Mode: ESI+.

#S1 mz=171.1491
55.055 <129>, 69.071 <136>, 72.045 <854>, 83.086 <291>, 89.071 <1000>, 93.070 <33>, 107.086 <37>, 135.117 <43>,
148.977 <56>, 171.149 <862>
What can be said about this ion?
Peaks explained: 89.071 C3H9N2O+, 83.086 C6H11+, 72.045 C3H6NO+. Ion C9H19N2O+, likely [M+H]+ of C9H18N2O; structure open. Retention 661 s.
Possible structures for C9H18N2O [M+H]+ (probability): 3-Cyclohexyl-1,1-dimethylurea, CN(C)C(=O)NC1CCCCC1: 0.49 | not listed: 0.51

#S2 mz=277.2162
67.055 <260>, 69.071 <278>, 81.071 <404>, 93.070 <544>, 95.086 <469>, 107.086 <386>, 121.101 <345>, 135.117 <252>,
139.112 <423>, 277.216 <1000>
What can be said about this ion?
Main product ions: 139.112 C9H15O+, 95.086 C7H11+, 93.070 C7H9+, 81.071 C6H9+. Composition C18H29O2+; not identified further. Retention 664 s.

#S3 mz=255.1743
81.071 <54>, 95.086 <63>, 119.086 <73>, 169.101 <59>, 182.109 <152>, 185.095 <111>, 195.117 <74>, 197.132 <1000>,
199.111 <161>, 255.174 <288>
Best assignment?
Fragment formulas: 199.111 C14H15O+, 197.132 C15H17+, 195.117 C15H15+, 169.101 C13H13+, 119.086 C9H11+, 95.086 C7H11+. Composition C18H23O+; not identified further. Retention 655 s.

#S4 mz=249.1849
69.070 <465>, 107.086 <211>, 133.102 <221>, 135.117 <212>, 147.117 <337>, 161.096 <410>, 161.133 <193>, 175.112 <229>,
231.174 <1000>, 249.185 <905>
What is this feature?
Fragment formulas: 231.174 C16H23O+, 69.070 C5H9+. Ion C16H25O2+, likely [M+H]+ of C16H24O2; structure open. Retention 664 s.

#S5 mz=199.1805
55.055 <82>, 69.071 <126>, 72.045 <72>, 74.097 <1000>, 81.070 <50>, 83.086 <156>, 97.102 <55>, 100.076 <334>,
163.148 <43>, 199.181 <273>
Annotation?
Assigned ions: 100.076 C5H10NO+, 83.086 C6H11+, 74.097 C4H12N+, 69.071 C5H9+. Ion C11H23N2O+, likely [M+H]+ of C11H22N2O; structure open. Likely class: Organic carbonic acids and derivatives. Retention 657 s.
Possible structures for C11H22N2O [M+H]+ (probability): 3-cyclohexyl-1,1-diethylurea, CCN(CC)C(=O)NC1CCCCC1: 0.20 | not listed: 0.80

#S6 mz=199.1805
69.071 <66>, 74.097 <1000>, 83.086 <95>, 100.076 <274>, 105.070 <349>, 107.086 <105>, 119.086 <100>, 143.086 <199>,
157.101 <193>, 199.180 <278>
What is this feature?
Ion C11H23N2O+, likely [M+H]+ of C11H22N2O; structure open. Likely class: Organic carbonic acids and derivatives. Retention 665 s.
Possible structures for C11H22N2O [M+H]+ (probability): 3-cyclohexyl-1,1-diethylurea, CCN(CC)C(=O)NC1CCCCC1: 0.26 | not listed: 0.74

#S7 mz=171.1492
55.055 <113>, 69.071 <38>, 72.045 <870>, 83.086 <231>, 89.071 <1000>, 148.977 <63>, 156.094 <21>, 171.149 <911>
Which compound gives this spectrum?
Ion C9H19N2O+, likely [M+H]+ of C9H18N2O; structure open. Retention 655 s.
Possible structures for C9H18N2O [M+H]+ (probability): 3-Cyclohexyl-1,1-dimethylurea, CN(C)C(=O)NC1CCCCC1: 0.28 | not listed: 0.72

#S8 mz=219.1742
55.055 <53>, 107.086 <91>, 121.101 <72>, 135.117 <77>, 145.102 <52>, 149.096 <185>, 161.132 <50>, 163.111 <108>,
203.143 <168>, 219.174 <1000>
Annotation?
Assigned ions: 203.143 C14H19O+, 163.111 C11H15O+, 149.096 C10H13O+, 107.086 C8H11+. Composition C15H23O+; not identified further. Retention 659 s.

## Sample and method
Source: Synechocystis sp. PCC 6803 substr. GT-T
Instrument: Q Exactive HF
Sample metadata: setting: shaking flask culture; extract: solid phase extraction; material: culture supernatant
Study: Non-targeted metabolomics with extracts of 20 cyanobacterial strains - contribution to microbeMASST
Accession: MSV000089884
